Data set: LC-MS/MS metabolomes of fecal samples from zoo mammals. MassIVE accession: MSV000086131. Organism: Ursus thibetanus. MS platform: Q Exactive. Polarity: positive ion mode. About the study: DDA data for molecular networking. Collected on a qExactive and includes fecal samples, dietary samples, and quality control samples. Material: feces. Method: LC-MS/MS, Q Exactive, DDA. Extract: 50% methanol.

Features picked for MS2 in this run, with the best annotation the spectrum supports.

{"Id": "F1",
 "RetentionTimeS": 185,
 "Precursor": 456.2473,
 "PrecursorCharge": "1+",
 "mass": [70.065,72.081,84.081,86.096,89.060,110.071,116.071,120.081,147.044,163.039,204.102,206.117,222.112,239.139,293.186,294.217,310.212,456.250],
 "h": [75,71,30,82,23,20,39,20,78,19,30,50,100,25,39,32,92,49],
 "ion": ["C4H8N+","C4H10N+","C5H10N+","C5H12N+","","C5H8N3+","C5H10NO2+","C8H10N+","C9H7O2+","C9H7O3+","C12H14NO2+","C12H16NO2+","C12H16NO3+","C12H19N2O3+","C16H25N2O3+","C16H28N3O2+","C16H28N3O3+","precursor"]}
Interpretation: Ion C25H34N3O5+, likely [M+H]+ of C25H33N3O5; structure open.

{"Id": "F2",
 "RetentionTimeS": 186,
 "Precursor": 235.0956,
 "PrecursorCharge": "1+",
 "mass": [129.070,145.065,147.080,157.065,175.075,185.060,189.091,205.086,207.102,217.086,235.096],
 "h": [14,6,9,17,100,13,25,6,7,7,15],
 "ion": ["C10H9+","C10H9O+","C10H11O+","C11H9O+","C11H11O2+","C12H9O2+","C12H13O2+","C12H13O3+","C12H15O3+","C13H13O3+","precursor"]}
Interpretation: Ion formula C13H15O4+; adduct and structure open.

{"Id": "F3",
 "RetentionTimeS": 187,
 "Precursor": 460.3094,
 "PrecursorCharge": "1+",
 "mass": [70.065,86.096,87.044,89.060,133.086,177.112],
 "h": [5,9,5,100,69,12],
 "ion": ["","","C4H7O2+","C4H9O2+","C6H13O3+","C8H17O4+"]}
Interpretation: Ion C20H46NO10+, likely [M+NH4]+ of C20H42O10; structure open. Class: Organooxygen compounds.
Candidates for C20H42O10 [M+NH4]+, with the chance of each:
OCCOCCOCCOCCOCCCCOCCOCCOCCOCCO 0.48
PEG-10EO, CCOCCOCCOCCOCCOCCOCCOCCOCCOCCO 0.08
other 0.44

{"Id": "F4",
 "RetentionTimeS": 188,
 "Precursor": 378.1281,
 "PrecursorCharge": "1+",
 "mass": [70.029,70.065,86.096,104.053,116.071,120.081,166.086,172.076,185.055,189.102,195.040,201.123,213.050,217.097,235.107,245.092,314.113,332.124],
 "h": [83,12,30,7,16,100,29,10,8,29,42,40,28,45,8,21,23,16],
 "ion": ["C3H4NO+","C4H8N+","C5H12N+","","C5H10NO2+","C8H10N+","C9H12NO2+","C11H10NO+","C7H9N2O4+","C11H13N2O+","C8H7N2O4+","","C8H9N2O5+","C12H13N2O2+","C12H15N2O3+","C13H13N2O3+","C16H16N3O4+","C16H18N3O5+"]}
Interpretation: Ion C17H20N3O7+, likely [M+H]+ of C17H19N3O7; structure open.
Candidates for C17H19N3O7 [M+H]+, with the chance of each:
O=C(O)CC(NC(=O)CC1NC(=O)C(Cc2ccccc2)NC1=O)C(=O)O 0.15
O=C(O)CC1NC(=O)C(CC(=O)O)NC(=O)C(Cc2ccccc2)NC1=O (in silico) 0.04
other 0.81

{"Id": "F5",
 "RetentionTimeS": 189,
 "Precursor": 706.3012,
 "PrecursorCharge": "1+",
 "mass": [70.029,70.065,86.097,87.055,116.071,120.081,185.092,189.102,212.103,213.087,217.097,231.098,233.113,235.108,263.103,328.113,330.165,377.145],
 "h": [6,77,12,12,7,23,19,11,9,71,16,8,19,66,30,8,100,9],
 "ion": ["C3H4NO+","C4H8N+","C5H12N+","C3H7N2O+","C5H10NO2+","C8H10N+","C8H13N2O3+","C11H13N2O+","C9H14N3O3+","C9H13N2O4+","C12H13N2O2+","","C9H17N2O5+","C12H15N2O3+","","C13H18N3O7+","C14H24N3O6+",""]}
Interpretation: Ion C31H44N7O12+, likely [M+H]+ of C31H43N7O12; structure open. Class: Peptidomimetics.
Candidates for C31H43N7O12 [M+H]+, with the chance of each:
CC(C)C(NC(=O)C(CC(=O)O)NC(=O)C1CCCN1C(=O)C(CC(N)=O)NC(=O)C(Cc1ccccc1)NC(=O)C(N)CC(=O)O)C(=O)O (in silico) 0.18
other 0.82

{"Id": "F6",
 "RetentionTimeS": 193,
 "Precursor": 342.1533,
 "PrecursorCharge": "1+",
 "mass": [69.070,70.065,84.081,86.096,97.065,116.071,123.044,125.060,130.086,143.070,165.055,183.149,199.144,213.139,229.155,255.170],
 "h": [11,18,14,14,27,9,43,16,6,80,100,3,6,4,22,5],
 "ion": ["C5H9+","","","","C6H9O+","","C7H7O2+","C7H9O2+","","C7H11O3+","C9H9O3+","","","","",""]}
Interpretation: Ion C16H24NO7+, likely [M+NH4]+ of C16H20O7; structure open.

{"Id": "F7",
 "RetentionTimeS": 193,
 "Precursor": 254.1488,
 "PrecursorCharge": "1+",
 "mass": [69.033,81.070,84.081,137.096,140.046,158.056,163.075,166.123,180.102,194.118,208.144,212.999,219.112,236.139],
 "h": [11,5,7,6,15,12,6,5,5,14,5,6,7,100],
 "ion": ["C4H5O+","C6H9+","C5H10N+","C9H13O+","C5H6N3O2+","C5H8N3O3+","C10H11O2+","C10H16NO+","C10H14NO2+","C11H16NO2+","C11H18N3O+","","C12H15N2O2+","C12H18N3O2+"]}
Interpretation: Ion C12H20N3O3+, likely [M+H]+ of C12H19N3O3; structure open.

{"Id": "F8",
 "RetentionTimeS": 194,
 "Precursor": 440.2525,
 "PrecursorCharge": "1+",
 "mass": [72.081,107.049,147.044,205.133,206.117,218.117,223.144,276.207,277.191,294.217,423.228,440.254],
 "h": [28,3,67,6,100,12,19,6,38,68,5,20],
 "ion": ["C4H10N+","","C9H7O2+","C12H17N2O+","C12H16NO2+","","C12H19N2O2+","C16H26N3O+","C16H25N2O2+","C16H28N3O2+","","precursor"]}
Interpretation: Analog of Dicoumaroyl Spermidine (O=C(C=Cc1ccc(O)cc1)NCCCCNCCCNC(=O)C=Cc1ccc(O)cc1); mass difference +2.0157, +H2. Ion C25H34N3O4+, neutral C25H33N3O4. Treat the relationship as a lead only.
